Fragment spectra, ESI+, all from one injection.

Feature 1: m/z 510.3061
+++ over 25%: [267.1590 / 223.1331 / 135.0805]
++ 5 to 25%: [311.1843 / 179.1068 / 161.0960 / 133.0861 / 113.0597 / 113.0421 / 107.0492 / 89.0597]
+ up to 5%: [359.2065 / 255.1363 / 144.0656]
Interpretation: Likely formula C27H40O8 ([M+NH4]+, ion C27H44NO8+). Likely class: Benzene and substituted derivatives. Estimated probability 0.97. RT = 3.9 min.
Ranked candidates for C27H40O8 [M+NH4]+: 0.25 CC(C)(c1ccc(OCCOCCOCCO)cc1)c1ccc(OCCOCCOCCO)cc1; 0.08 CC(C)(c1ccc(OCCOCCO)cc1)c1ccc(OCCOCCOCCOCCO)cc1 (in silico); 0.04 CCC(c1ccc(OCCOCCOCCO)cc1)c1ccc(OCCOCCOCCO)cc1; 0.63 something else

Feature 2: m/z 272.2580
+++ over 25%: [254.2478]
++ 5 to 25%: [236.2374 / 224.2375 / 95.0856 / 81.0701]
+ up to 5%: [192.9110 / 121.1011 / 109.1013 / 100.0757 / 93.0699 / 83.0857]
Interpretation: Likely formula C16H33NO2 ([M+H]+, ion C16H34NO2+). Estimated probability 0.99. RT = 4.2 min

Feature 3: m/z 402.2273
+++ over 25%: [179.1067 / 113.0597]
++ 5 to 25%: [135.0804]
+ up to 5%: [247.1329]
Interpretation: Likely formula C23H28O5 ([M+NH4]+, ion C23H32NO5+). Estimated probability 0.99. RT = 5.0 min.
Ranked candidates for C23H28O5 [M+NH4]+: 0.20 C=C(C)C(=O)OCCOc1ccc(C(C)(C)c2ccc(OCCO)cc2)cc1 (in silico); 0.80 something else

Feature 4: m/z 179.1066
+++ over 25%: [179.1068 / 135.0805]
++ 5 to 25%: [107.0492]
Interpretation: Ion formula C11H15O2+; adduct and structure open. May be an in-source fragment. Estimated probability 0.99. RT = 4.9 min

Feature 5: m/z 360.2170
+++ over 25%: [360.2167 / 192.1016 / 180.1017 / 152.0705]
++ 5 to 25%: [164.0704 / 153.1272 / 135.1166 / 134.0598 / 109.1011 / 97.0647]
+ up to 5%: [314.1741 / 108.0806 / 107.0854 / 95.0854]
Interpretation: Ion formula C21H30NO4+; adduct and structure open. Estimated probability 1.00. RT = 5.1 min

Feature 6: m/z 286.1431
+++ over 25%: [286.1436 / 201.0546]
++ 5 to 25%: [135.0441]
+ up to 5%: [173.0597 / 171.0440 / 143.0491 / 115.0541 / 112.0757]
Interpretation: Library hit: Piperine; C17H19NO3; [M+H]+; O=C(C=CC=Cc1ccc2c(c1)OCO2)N1CCCCC1. RT = 4.3 min

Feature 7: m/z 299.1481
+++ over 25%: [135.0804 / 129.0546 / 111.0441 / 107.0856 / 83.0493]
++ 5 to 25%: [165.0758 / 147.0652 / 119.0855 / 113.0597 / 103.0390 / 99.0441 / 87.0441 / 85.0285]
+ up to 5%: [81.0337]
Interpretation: Likely formula C15H22O6 ([M+H]+, ion C15H23O6+). Estimated probability 0.98. RT = 4.6 min.
Ranked candidates for C15H22O6 [M+H]+: 0.11 Cc1ccc(C2OCC(O)C(C(O)C(O)CO)O2)cc1C; 0.08 Cc1ccc(C2OC(CO)C(O)C(C(O)CO)O2)cc1C; 0.06 Cc1ccc(C2OCC(O)C(C(O)C(O)CO)O2)c(C)c1; 0.75 something else

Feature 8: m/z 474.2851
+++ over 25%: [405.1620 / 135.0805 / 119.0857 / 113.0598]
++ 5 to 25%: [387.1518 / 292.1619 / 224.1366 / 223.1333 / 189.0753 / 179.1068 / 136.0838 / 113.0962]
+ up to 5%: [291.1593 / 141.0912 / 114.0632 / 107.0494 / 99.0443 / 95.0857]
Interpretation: Likely formula C27H36O6 ([M+NH4]+, ion C27H40NO6+). Likely class: Benzene and substituted derivatives. Estimated probability 0.94. RT = 4.9 min

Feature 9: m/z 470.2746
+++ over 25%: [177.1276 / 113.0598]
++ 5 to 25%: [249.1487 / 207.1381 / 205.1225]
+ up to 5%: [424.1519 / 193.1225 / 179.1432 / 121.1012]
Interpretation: Likely formula C24H36O8 ([M+NH4]+, ion C24H40NO8+). Estimated probability 0.95. RT = 5.0 min

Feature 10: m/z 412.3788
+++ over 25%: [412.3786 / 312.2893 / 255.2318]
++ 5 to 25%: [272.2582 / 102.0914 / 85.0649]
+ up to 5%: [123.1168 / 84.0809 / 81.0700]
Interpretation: Likely formula C25H49NO3 ([M+H]+, ion C25H50NO3+). Estimated probability 0.90. RT = 5.1 min.
Ranked candidates for C25H49NO3 [M+H]+: 0.18 CCCCCCCCCCCCCC(=O)OCCN1C(C)(C)CC(O)CC1(C)C (in silico); 0.82 something else

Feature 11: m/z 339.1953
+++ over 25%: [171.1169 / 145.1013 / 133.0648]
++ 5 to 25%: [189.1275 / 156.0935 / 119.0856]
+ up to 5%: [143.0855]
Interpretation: Ion formula C22H27O3+; adduct and structure open. Estimated probability 1.00. RT = 4.6 min

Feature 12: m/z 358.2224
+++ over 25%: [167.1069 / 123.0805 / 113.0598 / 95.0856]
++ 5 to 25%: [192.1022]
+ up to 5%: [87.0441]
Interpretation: Ion formula C18H32NO6+; adduct and structure open. Likely class: Carboxylic acids and derivatives. Estimated probability 0.99. RT = 4.9 min

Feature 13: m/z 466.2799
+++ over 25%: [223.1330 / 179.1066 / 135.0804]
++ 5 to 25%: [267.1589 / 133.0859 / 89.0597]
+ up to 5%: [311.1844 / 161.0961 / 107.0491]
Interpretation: Likely formula C25H36O7 ([M+NH4]+, ion C25H40NO7+). Estimated probability 0.99. RT = 3.8 min.
Ranked candidates for C25H36O7 [M+NH4]+: 0.21 CC(C)(c1ccc(OCCOCCO)cc1)c1ccc(OCCOCCOCCO)cc1 (in silico); 0.79 something else

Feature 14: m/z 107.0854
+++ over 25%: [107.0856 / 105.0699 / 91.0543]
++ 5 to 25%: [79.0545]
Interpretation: Ion formula C8H11+; adduct and structure open. Estimated probability 1.00. RT = 4.5 min.
Ranked candidates for C8H12O [M+H-H2O]+: 0.07 2,5-dimethylcyclohexa-2,4-dien-1-ol, CC1=CC=C(C)C(O)C1; 0.06 1,5-dimethylcyclohexa-2,4-dien-1-ol, CC1=CC=CC(C)(O)C1; 0.05 1,4-dimethylcyclohexa-2,4-dien-1-ol, CC1=CCC(C)(O)C=C1; 0.82 something else

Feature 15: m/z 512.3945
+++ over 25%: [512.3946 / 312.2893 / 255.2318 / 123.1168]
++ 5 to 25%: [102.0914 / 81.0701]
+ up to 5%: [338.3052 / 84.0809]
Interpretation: Tentative composition C29H54NO6+. Estimated probability 0.77. RT = 5.3 min

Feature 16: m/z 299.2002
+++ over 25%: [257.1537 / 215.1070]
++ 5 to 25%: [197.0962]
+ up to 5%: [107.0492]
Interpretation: Tentative composition C20H27O2+. Estimated probability 0.81. RT = 4.9 min

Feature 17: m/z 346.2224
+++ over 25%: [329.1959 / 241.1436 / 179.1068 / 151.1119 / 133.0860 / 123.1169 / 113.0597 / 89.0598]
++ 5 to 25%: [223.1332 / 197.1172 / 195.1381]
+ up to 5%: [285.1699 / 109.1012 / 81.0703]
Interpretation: Likely formula C17H28O6 ([M+NH4]+, ion C17H32NO6+). Estimated probability 0.81. RT = 4.2 min

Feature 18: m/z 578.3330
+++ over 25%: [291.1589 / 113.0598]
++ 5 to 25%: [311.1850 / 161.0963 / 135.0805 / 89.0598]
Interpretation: Likely formula C31H44O9 ([M+NH4]+, ion C31H48NO9+). Likely class: Benzene and substituted derivatives. Estimated probability 0.94. RT = 4.9 min.
Ranked candidates for C31H44O9 [M+NH4]+: 0.19 C=C(C)C(=O)OCCOCCOc1ccc(C(C)(C)c2ccc(OCCOCCOCCOCCO)cc2)cc1 (in silico); 0.81 something else

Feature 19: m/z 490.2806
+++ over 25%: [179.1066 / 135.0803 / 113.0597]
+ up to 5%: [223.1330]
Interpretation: Likely formula C27H36O7 ([M+NH4]+, ion C27H40NO7+). Estimated probability 0.98. RT = 4.9 min

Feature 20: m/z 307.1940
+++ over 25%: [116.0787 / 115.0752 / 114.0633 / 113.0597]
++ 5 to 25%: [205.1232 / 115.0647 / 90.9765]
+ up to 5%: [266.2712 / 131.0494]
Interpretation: No confident match or formula. RT = 4.0 min

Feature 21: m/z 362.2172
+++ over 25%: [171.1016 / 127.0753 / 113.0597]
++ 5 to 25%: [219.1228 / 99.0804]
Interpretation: Ion formula C17H32NO7+; adduct and structure open. Estimated probability 1.00. RT = 3.8 min

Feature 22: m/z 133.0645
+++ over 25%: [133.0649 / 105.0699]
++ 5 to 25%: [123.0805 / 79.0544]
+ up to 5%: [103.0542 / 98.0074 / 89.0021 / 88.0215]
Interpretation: Ion formula C9H9O+; adduct and structure open. Estimated probability 1.00. RT = 4.7 min

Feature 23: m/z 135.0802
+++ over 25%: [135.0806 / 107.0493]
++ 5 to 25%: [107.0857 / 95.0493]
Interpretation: Ion formula C9H11O+; adduct and structure open. Likely class: Phenol ethers. Estimated probability 1.00. RT = 5.0 min

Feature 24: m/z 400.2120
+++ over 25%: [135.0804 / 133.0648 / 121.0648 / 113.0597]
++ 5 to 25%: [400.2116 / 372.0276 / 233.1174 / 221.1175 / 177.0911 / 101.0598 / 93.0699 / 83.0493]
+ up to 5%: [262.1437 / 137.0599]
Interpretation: Tentative composition C23H30NO5+. Estimated probability 0.67. RT = 5.6 min

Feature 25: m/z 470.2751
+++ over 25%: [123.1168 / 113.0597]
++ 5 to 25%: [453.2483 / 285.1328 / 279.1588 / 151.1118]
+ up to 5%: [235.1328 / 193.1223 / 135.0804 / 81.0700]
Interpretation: Likely formula C24H36O8 ([M+NH4]+, ion C24H40NO8+). Estimated probability 0.92. RT = 5.5 min

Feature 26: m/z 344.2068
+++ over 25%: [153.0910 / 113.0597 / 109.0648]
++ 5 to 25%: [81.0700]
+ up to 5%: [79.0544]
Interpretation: Likely formula C17H26O6 ([M+NH4]+, ion C17H30NO6+). Estimated probability 0.99. RT = 4.7 min

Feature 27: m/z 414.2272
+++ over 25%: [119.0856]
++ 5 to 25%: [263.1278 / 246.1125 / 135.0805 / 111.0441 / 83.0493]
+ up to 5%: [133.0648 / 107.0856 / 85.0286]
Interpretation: Ion formula C24H32NO5+; adduct and structure open. Estimated probability 0.96. RT = 5.3 min

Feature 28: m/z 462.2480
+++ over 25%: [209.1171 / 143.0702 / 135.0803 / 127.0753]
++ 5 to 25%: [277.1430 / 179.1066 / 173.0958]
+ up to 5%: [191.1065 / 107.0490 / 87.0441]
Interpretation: Likely formula C25H32O7 ([M+NH4]+, ion C25H36NO7+). Estimated probability 0.99. RT = 4.1 min.
Ranked candidates for C25H32O7 [M+NH4]+: 0.23 C=C(C)C(=O)OCC(O)COc1ccc(C(C)(C)c2ccc(OCC(O)CO)cc2)cc1 (in silico); 0.77 something else

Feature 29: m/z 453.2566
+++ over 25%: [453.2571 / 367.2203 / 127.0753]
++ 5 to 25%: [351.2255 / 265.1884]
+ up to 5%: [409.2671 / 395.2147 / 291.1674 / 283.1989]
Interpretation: Not annotated. RT = 4.1 min

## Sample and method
Organism: Homo sapiens
Instrument: Q Exactive
Sample metadata: clinical group: no disease reported; material: tooth powder; method: C18 reverse phase, ESI positive, Q Exactive; extract: methanol-water (1:1)
Data set: phase2 1000 teeth
